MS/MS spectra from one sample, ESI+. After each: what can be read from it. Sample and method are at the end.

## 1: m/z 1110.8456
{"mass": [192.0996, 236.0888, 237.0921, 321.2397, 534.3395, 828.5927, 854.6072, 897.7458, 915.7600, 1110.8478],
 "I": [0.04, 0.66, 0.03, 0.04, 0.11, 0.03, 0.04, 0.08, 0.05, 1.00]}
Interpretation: No annotation. RT = 11.6 min

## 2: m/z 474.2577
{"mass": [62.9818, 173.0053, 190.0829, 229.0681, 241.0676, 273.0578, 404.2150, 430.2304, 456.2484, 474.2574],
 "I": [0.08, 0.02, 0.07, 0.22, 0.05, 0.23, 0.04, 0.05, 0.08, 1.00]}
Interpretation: Not annotated. RT = 11.7 min

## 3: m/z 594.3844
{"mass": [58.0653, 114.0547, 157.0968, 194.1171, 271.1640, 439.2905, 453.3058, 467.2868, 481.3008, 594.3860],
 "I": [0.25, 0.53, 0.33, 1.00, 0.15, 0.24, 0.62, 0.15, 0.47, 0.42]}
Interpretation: Ion C30H52N5O7+, likely [M+H]+ of C30H51N5O7; structure open. Class: Peptidomimetics. RT = 11.6 min.
Structure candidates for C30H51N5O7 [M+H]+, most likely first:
- Destruxin B, CCC(C)C1N=C(O)C2CCCN2C(=O)C(CC(C)C)OC(=O)CCN=C(O)C(C)N(C)C(=O)C(C(C)C)N(C)C1=O: 0.10
- Bursaphelocide-B, CCC(C)C1N=C(O)C2CCCN2C(=O)C(C(C)CC)OC(=O)CCN=C(O)C(C)N(C)C(=O)C(C(C)C)N(C)C1=O: 0.05
- none of these: 0.85
Peaks:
- 58.0653 C3H8N+
- 114.0547 C5H8NO2+
- 157.0968 C7H13N2O2+
- 194.1171 C11H16NO2+
- 271.1640 C13H23N2O4+
- 439.2905 C22H39N4O5+
- 453.3058 C23H41N4O5+
- 481.3008 C24H41N4O6+
- 594.3860 C30H52N5O7+ (precursor)

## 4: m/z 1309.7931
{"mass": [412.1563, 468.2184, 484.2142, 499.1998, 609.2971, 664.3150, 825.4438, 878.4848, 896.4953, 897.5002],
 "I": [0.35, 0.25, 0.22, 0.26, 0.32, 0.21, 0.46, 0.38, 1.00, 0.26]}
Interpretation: No confident match or formula. RT = 11.6 min

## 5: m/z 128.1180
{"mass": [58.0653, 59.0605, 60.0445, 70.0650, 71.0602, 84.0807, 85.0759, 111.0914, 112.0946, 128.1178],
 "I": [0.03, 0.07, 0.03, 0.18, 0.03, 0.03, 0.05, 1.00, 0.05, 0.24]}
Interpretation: Composition C6H14N3+; not identified further. RT = 11.7 min.
Structure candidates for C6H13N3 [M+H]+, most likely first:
- (2-methyl-1,4,5,6-tetrahydropyrimidin-6-yl)methanamine, CC1=NCCC(CN)N1: 0.12
- 3-(3-aminopropylamino)propanenitrile, N#CCCNCCCN: 0.06
- none of these: 0.82
Peaks:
- 59.0605 C2H7N2+
- 70.0650 C4H8N+
- 85.0759 C4H9N2+
- 111.0914 C6H11N2+
- 128.1178 C6H14N3+ (precursor)

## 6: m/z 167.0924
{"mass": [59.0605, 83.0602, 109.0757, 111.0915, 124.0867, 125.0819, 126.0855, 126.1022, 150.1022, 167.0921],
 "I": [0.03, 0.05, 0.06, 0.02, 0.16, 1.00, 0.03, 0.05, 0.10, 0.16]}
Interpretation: Ion C7H11N4O+, likely [M+H]+ of C7H10N4O; structure open. Class: Organonitrogen compounds. RT = 11.6 min.
Structure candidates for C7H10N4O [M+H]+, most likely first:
- CC(=O)Nc1nc(C)nc(C)n1 (in silico): 0.06
- CC(=O)Nc1nnc(C)c(C)n1 (in silico): 0.05
- N-[6-(methylamino)pyrimidin-4-yl]acetamide, CNc1cc(NC(C)=O)ncn1: 0.04
- none of these: 0.85
Peaks:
- 83.0602 C4H7N2+
- 109.0757 C6H9N2+
- 124.0867 C6H10N3+
- 125.0819 C5H9N4+
- 167.0921 C7H11N4O+ (precursor)

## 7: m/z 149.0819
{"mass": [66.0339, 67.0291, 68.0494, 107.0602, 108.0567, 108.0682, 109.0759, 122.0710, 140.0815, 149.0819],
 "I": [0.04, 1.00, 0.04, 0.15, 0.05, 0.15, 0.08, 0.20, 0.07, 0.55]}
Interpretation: Composition C7H9N4+; not identified further. RT = 11.7 min.
Peaks:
- 66.0339 C4H4N+
- 67.0291 C3H3N2+
- 107.0602 C6H7N2+
- 108.0682 C6H8N2+•
- 109.0759 C6H9N2+
- 122.0710 C6H8N3+
- 149.0819 C7H9N4+ (precursor)

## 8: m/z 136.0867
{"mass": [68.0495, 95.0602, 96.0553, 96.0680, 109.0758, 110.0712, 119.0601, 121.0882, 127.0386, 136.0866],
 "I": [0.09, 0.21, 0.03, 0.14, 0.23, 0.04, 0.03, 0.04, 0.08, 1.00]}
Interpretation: Composition C7H10N3+; not identified further. RT = 11.7 min.
Peaks:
- 68.0495 C4H6N+
- 95.0602 C5H7N2+
- 96.0553 C4H6N3+
- 109.0758 C6H9N2+
- 110.0712 C5H8N3+
- 119.0601 C7H7N2+
- 136.0866 C7H10N3+ (precursor)

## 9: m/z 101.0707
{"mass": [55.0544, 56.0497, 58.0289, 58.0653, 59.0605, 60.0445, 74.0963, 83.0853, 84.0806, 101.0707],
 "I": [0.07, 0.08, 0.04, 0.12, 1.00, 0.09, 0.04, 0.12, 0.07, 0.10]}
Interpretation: Ion C4H9N2O+, likely [M+H]+ of C4H8N2O; structure open. Class: Carboxylic acids and derivatives. RT = 11.6 min.
Structure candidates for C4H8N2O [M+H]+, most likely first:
- CC(=O)N(C)C=N (in silico): 0.20
- none of these: 0.80
Peaks:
- 56.0497 C3H6N+
- 58.0653 C3H8N+
- 59.0605 C2H7N2+
- 60.0445 C2H6NO+
- 101.0707 C4H9N2O+ (precursor)

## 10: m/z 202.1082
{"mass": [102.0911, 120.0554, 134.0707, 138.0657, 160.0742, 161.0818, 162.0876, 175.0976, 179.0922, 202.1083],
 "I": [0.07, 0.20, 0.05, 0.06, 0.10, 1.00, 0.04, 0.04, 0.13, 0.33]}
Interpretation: Composition C10H12N5+; not identified further. RT = 11.7 min.
Peaks:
- 120.0554 C6H6N3+
- 134.0707 C7H8N3+
- 161.0818 C8H9N4+
- 175.0976 C9H11N4+
- 202.1083 C10H12N5+ (precursor)

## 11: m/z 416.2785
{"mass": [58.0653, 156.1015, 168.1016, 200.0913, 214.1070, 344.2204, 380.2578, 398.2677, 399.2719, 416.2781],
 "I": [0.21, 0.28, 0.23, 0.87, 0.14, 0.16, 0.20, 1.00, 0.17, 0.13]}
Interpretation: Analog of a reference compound (CCC(C)c1c(O)c(C(=O)C2C3C(C)CC(C)CC3C=CC2C2(C)OC2C)c(O)n1C); mass difference -14.0157, -CH2. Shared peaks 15, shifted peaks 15. That gives C25H37NO4 ([M+H]+). Reads as one CH2 fewer (demethylated form or lower homolog). Treat the relationship as a lead only. RT = 11.7 min.
Peaks:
- 156.1015 C8H14NO2+
- 168.1016 C9H14NO2+
- 200.0913 C9H14NO4+
- 214.1070 C10H16NO4+
- 344.2204 C21H30NO3+
- 380.2578 C25H34NO2+
- 398.2677 C25H36NO3+
- 416.2781 C25H38NO4+ (precursor)

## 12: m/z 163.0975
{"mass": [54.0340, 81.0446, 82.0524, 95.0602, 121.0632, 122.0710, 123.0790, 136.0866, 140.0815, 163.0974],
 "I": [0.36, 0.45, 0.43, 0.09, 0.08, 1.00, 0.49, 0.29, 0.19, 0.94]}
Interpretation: Composition C8H11N4+; not identified further. RT = 11.7 min.
Peaks:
- 54.0340 C3H4N+
- 81.0446 C4H5N2+
- 95.0602 C5H7N2+
- 122.0710 C6H8N3+
- 123.0790 C6H9N3+•
- 136.0866 C7H10N3+
- 163.0974 C8H11N4+ (precursor)

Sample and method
Instrument: Q Exactive
Run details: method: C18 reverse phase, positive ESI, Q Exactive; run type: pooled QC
Data set: Chemical and Genetic Fungal Diversity
Keywords: LCMS, ALTERNARIA
